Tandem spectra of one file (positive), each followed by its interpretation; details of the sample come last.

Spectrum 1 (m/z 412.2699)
m/z=95.0856, I=11 = C7H11+
m/z=105.0700, I=15 = C8H9+
m/z=109.1013, I=7 = C8H13+
m/z=119.0856, I=9 = C9H11+
m/z=133.1012, I=8 = C10H13+
m/z=145.1013, I=14
m/z=147.1169, I=7 = C11H15+
m/z=177.0912, I=10 = C11H13O2+
m/z=191.1068, I=9 = C12H15O2+
m/z=219.1382, I=10 = C14H19O2+
m/z=229.1589, I=22
m/z=247.1696, I=36 = C16H23O2+
m/z=299.2007, I=60 = C20H27O2+
m/z=317.2114, I=100 = C20H29O3+ (loss of C2H9NO3)
ID: Ion C22H38NO6+, likely [M+NH4]+ of C22H34O6; structure open. RT = 8.3 min

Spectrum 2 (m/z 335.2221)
m/z=81.0701, I=23 = C6H9+
m/z=95.0856, I=30 = C7H11+
m/z=159.1170, I=24 = C12H15+
m/z=171.1169, I=25 = C13H15+
m/z=173.1326, I=40 = C13H17+
m/z=199.1482, I=22 = C15H19+
m/z=205.1225, I=32 = C13H17O2+
m/z=217.1226, I=26 = C14H17O2+
m/z=219.1381, I=32 = C14H19O2+
m/z=243.1382, I=45
m/z=299.2005, I=61 = C20H27O2+ (loss of 2 H2O)
m/z=305.2113, I=52 = C19H29O3+ (loss of CH2O)
m/z=317.2111, I=100 = C20H29O3+ (loss of H2O)
m/z=335.2216, I=52 = C20H31O4+ (precursor)
ID: Ion C20H31O4+, likely [M+H]+ of C20H30O4; structure open. RT = 8.2 min

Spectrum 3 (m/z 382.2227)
m/z=147.1169, I=9 = C11H15+
m/z=195.1363, I=7
m/z=217.1227, I=9 = C14H17O2+
m/z=255.1731, I=8
m/z=273.1840, I=21
m/z=283.1695, I=11 = C19H23O2+ (loss of CH9NO4)
m/z=287.1635, I=9
m/z=291.1952, I=17 = C18H27O3+ (loss of C2H5NO3)
m/z=301.1799, I=30 = C19H25O3+ (loss of CH7NO3)
m/z=319.1902, I=21 = C19H27O4+ (loss of CH5NO2)
m/z=329.1752, I=16 = C20H25O4+ (loss of 2 H2O + NH3)
m/z=333.1698, I=7 = C19H25O5+ (loss of CH7NO)
m/z=347.1856, I=100 = C20H27O5+ (loss of H2O + NH3)
m/z=365.1967, I=57 = C20H29O6+ (loss of NH3)
ID: Ion C20H32NO6+, likely [M+NH4]+ of C20H28O6; structure open. RT = 8.2 min

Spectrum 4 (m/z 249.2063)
m/z=97.1014, I=14 = C7H13+
m/z=115.1119, I=100 = C7H15O+
m/z=117.0912, I=53 = C6H13O2+
m/z=119.0858, I=8 = C9H11+
m/z=121.1011, I=4 = C9H13+
m/z=133.1013, I=7 = C10H13+
m/z=147.1171, I=5 = C11H15+
m/z=173.1539, I=66 = C10H21O2+ (loss of C3H8O2)
m/z=189.0919, I=5
m/z=189.1277, I=7
m/z=203.1439, I=7
m/z=231.1388, I=9
m/z=231.1745, I=9
m/z=249.2069, I=8 = C13H29O4+ (precursor)
ID: Ion C13H29O4+, likely [M+H]+ of C13H28O4; structure open. RT = 8.3 min

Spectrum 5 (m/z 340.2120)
m/z=105.0699, I=4
m/z=145.1013, I=5
m/z=169.1012, I=4
m/z=189.0911, I=4
m/z=209.1326, I=4 = C16H17+
m/z=211.1482, I=4
m/z=227.1432, I=8 = C16H19O+
m/z=231.1380, I=4
m/z=245.1538, I=36 = C16H21O2+ (loss of C2H9NO3)
m/z=255.1381, I=23 = C17H19O2+ (loss of CH11NO3)
m/z=273.1487, I=100 = C17H21O3+ (loss of CH9NO2)
m/z=291.1590, I=10 = C17H23O4+ (loss of CH7NO)
m/z=305.1748, I=15 = C18H25O4+ (loss of H2O + NH3)
m/z=323.1852, I=6 = C18H27O5+ (loss of NH3)
ID: Composition C18H30NO5+; not identified further. RT = 8.2 min

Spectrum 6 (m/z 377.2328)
m/z=81.0701, I=59 = C6H9+
m/z=95.0857, I=60 = C7H11+
m/z=105.0701, I=76 = C8H9+
m/z=107.0857, I=54 = C8H11+
m/z=109.1014, I=53 = C8H13+
m/z=119.0857, I=68 = C9H11+
m/z=131.0858, I=52 = C10H11+
m/z=133.1013, I=55 = C10H13+
m/z=145.1014, I=74
m/z=247.1699, I=85 = C16H23O2+
m/z=299.2014, I=80 = C20H27O2+ (loss of C2H6O3)
m/z=317.2120, I=100 = C20H29O3+ (loss of C2H4O2)
m/z=359.1863, I=57
m/z=377.2348, I=55 = C22H33O5+ (precursor)
ID: Composition C22H33O5+; not identified further. RT = 8.4 min

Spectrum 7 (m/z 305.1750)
m/z=145.1014, I=34
m/z=157.1014, I=37 = C12H13+
m/z=163.0755, I=44 = C10H11O2+
m/z=171.1171, I=32 = C13H15+
m/z=183.1171, I=100 = C14H15+
m/z=209.1328, I=75 = C16H17+ (loss of C2H8O4)
m/z=213.1277, I=39 = C15H17O+ (loss of C3H8O3)
m/z=227.1434, I=54 = C16H19O+ (loss of C2H6O3)
m/z=245.1541, I=43 = C16H21O2+ (loss of C2H4O2)
m/z=255.1383, I=38 = C17H19O2+ (loss of CH6O2)
m/z=259.1696, I=31 = C17H23O2+ (loss of CH2O2)
m/z=273.1486, I=59 = C17H21O3+ (loss of CH4O)
m/z=287.1646, I=69 = C18H23O3+ (loss of H2O)
m/z=305.1753, I=84 = C18H25O4+ (precursor)
ID: Composition C18H25O4+; not identified further. RT = 8.3 min

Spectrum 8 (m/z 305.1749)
m/z=105.0700, I=9 = C8H9+
m/z=119.0857, I=8 = C9H11+
m/z=145.1014, I=11
m/z=157.1015, I=9 = C12H13+
m/z=169.1014, I=8 = C13H13+
m/z=189.0912, I=8 = C12H13O2+
m/z=199.1483, I=8 = C15H19+
m/z=209.1328, I=10 = C16H17+ (loss of C2H8O4)
m/z=227.1434, I=15 = C16H19O+ (loss of C2H6O3)
m/z=231.1384, I=8 = C15H19O2+ (loss of C3H6O2)
m/z=245.1539, I=40 = C16H21O2+ (loss of C2H4O2)
m/z=255.1383, I=34 = C17H19O2+ (loss of CH6O2)
m/z=273.1489, I=100 = C17H21O3+ (loss of CH4O)
m/z=305.1755, I=12 = C18H25O4+ (precursor)
ID: Composition C18H25O4+; not identified further. RT = 8.2 min

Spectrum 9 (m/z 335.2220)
m/z=81.0701, I=59 = C6H9+
m/z=95.0856, I=58 = C7H11+
m/z=107.0856, I=53 = C8H11+
m/z=109.1013, I=62 = C8H13+
m/z=119.0856, I=52 = C9H11+
m/z=121.1013, I=44 = C9H13+
m/z=145.1014, I=46
m/z=159.1171, I=48 = C12H15+
m/z=173.1327, I=49 = C13H17+
m/z=243.1382, I=48
m/z=299.2010, I=60 = C20H27O2+ (loss of 2 H2O)
m/z=317.1750, I=51
m/z=317.2115, I=100 = C20H29O3+ (loss of H2O)
m/z=335.2223, I=68 = C20H31O4+ (precursor)
ID: Composition C20H31O4+; not identified further. RT = 8.3 min

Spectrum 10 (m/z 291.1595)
m/z=95.0857, I=30 = C7H11+
m/z=105.0701, I=29 = C8H9+
m/z=107.0857, I=30 = C8H11+
m/z=119.0857, I=32 = C9H11+
m/z=145.1014, I=45
m/z=157.1016, I=34 = C12H13+
m/z=171.1170, I=29 = C13H15+
m/z=185.1326, I=30 = C14H17+
m/z=227.1436, I=42 = C16H19O+ (loss of CH2O2 + H2O)
m/z=245.1540, I=54 = C16H21O2+ (loss of CH2O2)
m/z=255.1384, I=48 = C17H19O2+ (loss of 2 H2O)
m/z=273.1492, I=100 = C17H21O3+ (loss of H2O)
m/z=273.1848, I=34
m/z=291.1599, I=60 = C17H23O4+ (precursor)
ID: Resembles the [M+H]+ spectrum of parthenolide (C=C1C(=O)OC2C1CCC(C)=CCCC1(C)OC21, m/z 249.1485); the precursor differs by +C2H2O. Likely C17H22O4, observed as [M+H]+. Reads as an acetyl group added. The link is tentative. RT = 8.4 min

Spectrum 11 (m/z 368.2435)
m/z=173.0599, I=9 = C11H9O2+
m/z=191.1068, I=9 = C12H15O2+
m/z=201.0911, I=25 = C13H13O2+
m/z=215.1070, I=19
m/z=229.1588, I=10
m/z=245.1538, I=14
m/z=255.1382, I=10 = C17H19O2+
m/z=257.1538, I=63 = C17H21O2+
m/z=273.1488, I=39 = C17H21O3+ (loss of C3H13NO2)
m/z=275.1644, I=100 = C17H23O3+ (loss of C3H11NO2)
m/z=305.1745, I=12 = C18H25O4+ (loss of C2H9NO)
m/z=315.1949, I=25 = C20H27O3+ (loss of 2 H2O + NH3)
m/z=333.1691, I=12
m/z=351.1794, I=10
ID: Ion C20H34NO5+, likely [M+NH4]+ of C20H30O5; structure open. RT = 8.2 min

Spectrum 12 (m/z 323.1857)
m/z=105.0700, I=6 = C8H9+
m/z=145.1013, I=9
m/z=157.1014, I=6 = C12H13+
m/z=169.1013, I=7 = C13H13+
m/z=189.0911, I=7 = C12H13O2+
m/z=199.1482, I=6 = C15H19+
m/z=209.1328, I=7 = C16H17+
m/z=211.1483, I=6 = C16H19+
m/z=227.1433, I=13 = C16H19O+ (loss of C2H8O4)
m/z=231.1382, I=6 = C15H19O2+ (loss of C3H8O3)
m/z=245.1539, I=47 = C16H21O2+ (loss of C2H6O3)
m/z=255.1382, I=30 = C17H19O2+ (loss of CH8O3)
m/z=273.1487, I=100 = C17H21O3+ (loss of CH6O2)
m/z=305.1748, I=6 = C18H25O4+ (loss of H2O)
ID: Ion C18H27O5+, likely [M+H]+ of C18H26O5; structure open. RT = 8.3 min

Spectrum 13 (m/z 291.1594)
m/z=119.0857, I=27 = C9H11+
m/z=131.0857, I=25 = C10H11+
m/z=135.0805, I=24 = C9H11O+
m/z=145.1014, I=38
m/z=157.1014, I=30 = C12H13+
m/z=171.1169, I=30 = C13H15+
m/z=185.1326, I=25 = C14H17+
m/z=227.1434, I=31 = C16H19O+ (loss of CH2O2 + H2O)
m/z=231.1380, I=31 = C15H19O2+ (loss of C2H4O2)
m/z=245.1539, I=83 = C16H21O2+ (loss of CH2O2)
m/z=255.1385, I=36 = C17H19O2+ (loss of 2 H2O)
m/z=273.1492, I=100 = C17H21O3+ (loss of H2O)
m/z=273.1849, I=34
m/z=291.1598, I=54 = C17H23O4+ (precursor)
ID: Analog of parthenolide (C=C1C(=O)OC2C1CCC(C)=CCCC1(C)OC21); mass difference +42.0106, +C2H2O. Likely C17H22O4, observed as [M+H]+. The link is tentative. RT = 8.3 min

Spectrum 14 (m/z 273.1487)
m/z=105.0700, I=17 = C8H9+
m/z=119.0856, I=15 = C9H11+
m/z=131.0857, I=14 = C10H11+
m/z=143.0857, I=19 = C11H11+
m/z=145.1013, I=29
m/z=155.0857, I=13 = C12H11+
m/z=157.1014, I=18 = C12H13+
m/z=169.1013, I=18 = C13H13+
m/z=189.0912, I=14 = C12H13O2+ (loss of C5H8O)
m/z=199.1483, I=16 = C15H19+ (loss of C2H2O3)
m/z=209.1329, I=16 = C16H17+ (loss of CH2O2 + H2O)
m/z=227.1441, I=24 = C16H19O+ (loss of CH2O2)
m/z=255.1383, I=41 = C17H19O2+ (loss of H2O)
m/z=273.1490, I=100 = C17H21O3+ (precursor)
ID: Composition C17H21O3+; not identified further. RT = 8.2 min

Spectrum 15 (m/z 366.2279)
m/z=95.0857, I=51 = C7H11+
m/z=133.1014, I=19 = C10H13+
m/z=145.1014, I=20
m/z=159.1171, I=20 = C12H15+
m/z=163.0756, I=17 = C10H11O2+
m/z=243.1382, I=27
m/z=257.1902, I=16 = C18H25O+
m/z=285.1848, I=56 = C19H25O2+ (loss of CH7NO3)
m/z=303.1953, I=100 = C19H27O3+ (loss of CH5NO2)
m/z=313.1798, I=50 = C20H25O3+ (loss of 2 H2O + NH3)
m/z=331.1537, I=19
m/z=331.1906, I=48 = C20H27O4+ (loss of H2O + NH3)
m/z=349.1639, I=24
m/z=349.2013, I=46 = C20H29O5+ (loss of NH3)
ID: Ion C20H32NO5+, likely [M+NH4]+ of C20H28O5; structure open. RT = 8.2 min

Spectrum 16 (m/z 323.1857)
m/z=119.0857, I=13 = C9H11+
m/z=123.0805, I=13 = C8H11O+
m/z=145.1013, I=16
m/z=199.1483, I=18 = C15H19+
m/z=209.1329, I=14 = C16H17+
m/z=227.1433, I=26 = C16H19O+ (loss of C2H8O4)
m/z=229.1590, I=18 = C16H21O+ (loss of C2H6O4)
m/z=245.1539, I=37 = C16H21O2+ (loss of C2H6O3)
m/z=255.1383, I=40 = C17H19O2+ (loss of CH8O3)
m/z=261.1853, I=15 = C17H25O2+ (loss of CH2O3)
m/z=273.1488, I=100 = C17H21O3+ (loss of CH6O2)
m/z=291.1590, I=17 = C17H23O4+ (loss of CH4O)
m/z=305.1752, I=30 = C18H25O4+ (loss of H2O)
m/z=323.1844, I=14 = C18H27O5+ (precursor)
ID: Ion C18H27O5+, likely [M+H]+ of C18H26O5; structure open. RT = 8.4 min

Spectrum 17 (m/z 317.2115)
m/z=91.0543, I=25 = C7H7+
m/z=95.0856, I=36 = C7H11+
m/z=105.0700, I=51 = C8H9+
m/z=107.0856, I=25 = C8H11+
m/z=109.1013, I=29 = C8H13+
m/z=119.0857, I=37 = C9H11+
m/z=133.1013, I=32 = C10H13+
m/z=145.1013, I=54
m/z=147.1169, I=25 = C11H15+
m/z=161.0963, I=25 = C11H13O+
m/z=229.1588, I=37 = C16H21O+ (loss of C4H8O2)
m/z=247.1696, I=63
m/z=299.2010, I=87 = C20H27O2+ (loss of H2O)
m/z=317.2116, I=100 = C20H29O3+ (precursor)
ID: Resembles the [M+H]+ spectrum of parthenolide (C=C1C(=O)OC2C1CCC(C)=CCCC1(C)OC21, m/z 249.1485); the precursor differs by +C5H8. So [M+H]+ of C20H28O3. The scaffold is a hypothesis. RT = 8.3 min

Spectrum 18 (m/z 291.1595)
m/z=105.0701, I=29 = C8H9+
m/z=119.0856, I=30 = C9H11+
m/z=143.0858, I=33 = C11H11+
m/z=145.1014, I=44
m/z=157.1015, I=34 = C12H13+
m/z=171.1172, I=30 = C13H15+
m/z=185.1326, I=31 = C14H17+
m/z=227.1434, I=47 = C16H19O+ (loss of CH2O2 + H2O)
m/z=231.1382, I=28 = C15H19O2+ (loss of C2H4O2)
m/z=245.1539, I=84 = C16H21O2+ (loss of CH2O2)
m/z=255.1383, I=40 = C17H19O2+ (loss of 2 H2O)
m/z=273.1490, I=100 = C17H21O3+ (loss of H2O)
m/z=273.1848, I=30
m/z=291.1597, I=53 = C17H23O4+ (precursor)
ID: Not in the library, but it fragments like parthenolide (C=C1C(=O)OC2C1CCC(C)=CCCC1(C)OC21) offset by +42.0106 = +C2H2O. Ion C17H23O4+, neutral C17H22O4. The link is tentative. RT = 8.2 min

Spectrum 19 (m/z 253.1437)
m/z=109.0649, I=13 = C7H9O+
m/z=127.0755, I=15 = C7H11O2+
m/z=133.1013, I=8 = C10H13+
m/z=151.0756, I=14 = C9H11O2+
m/z=169.0865, I=10 = C9H13O3+ (loss of C5H8O)
m/z=175.1120, I=8 = C12H15O+ (loss of C2H6O3)
m/z=179.0705, I=24 = C10H11O3+ (loss of C4H10O)
m/z=193.1225, I=8 = C12H17O2+ (loss of C2H4O2)
m/z=197.0810, I=59 = C10H13O4+ (loss of C4H8)
m/z=206.1179, I=10
m/z=207.1382, I=95 = C13H19O2+ (loss of CH2O2)
m/z=221.1177, I=7 = C13H17O3+ (loss of CH4O)
m/z=235.1330, I=16 = C14H19O3+ (loss of H2O)
m/z=253.1436, I=100 = C14H21O4+ (precursor)
ID: Ion C14H21O4+, likely [M+H]+ of C14H20O4; structure open. RT = 8.3 min

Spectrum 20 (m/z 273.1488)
m/z=93.0700, I=23 = C7H9+
m/z=95.0856, I=28 = C7H11+
m/z=119.0856, I=23 = C9H11+
m/z=131.0856, I=23 = C10H11+
m/z=143.0857, I=23 = C11H11+
m/z=145.1013, I=44
m/z=157.1013, I=37 = C12H13+
m/z=171.1169, I=25 = C13H15+
m/z=185.1327, I=23 = C14H17+ (loss of C3H4O3)
m/z=199.1483, I=29 = C15H19+ (loss of C2H2O3)
m/z=213.1282, I=23 = C15H17O+ (loss of C2H4O2)
m/z=227.1438, I=33 = C16H19O+ (loss of CH2O2)
m/z=255.1388, I=38 = C17H19O2+ (loss of H2O)
m/z=273.1500, I=100 = C17H21O3+ (precursor)
ID: Level 3: related to the [M+H]+ ion of 7alpha-Hydroxydehydrocostus lactone, C=C1CCC2(O)C(=C)C(=O)OC2C2C(=C)CCC12, with +C2H2 (+26.0157 Da). Ion C17H21O3+, neutral C17H20O3. Reads as C2H2 more (two carbons and a double bond). The scaffold is a hypothesis. RT = 8.3 min

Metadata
Source given for the study: environmental samples
Instrument: Q Exactive
Preparation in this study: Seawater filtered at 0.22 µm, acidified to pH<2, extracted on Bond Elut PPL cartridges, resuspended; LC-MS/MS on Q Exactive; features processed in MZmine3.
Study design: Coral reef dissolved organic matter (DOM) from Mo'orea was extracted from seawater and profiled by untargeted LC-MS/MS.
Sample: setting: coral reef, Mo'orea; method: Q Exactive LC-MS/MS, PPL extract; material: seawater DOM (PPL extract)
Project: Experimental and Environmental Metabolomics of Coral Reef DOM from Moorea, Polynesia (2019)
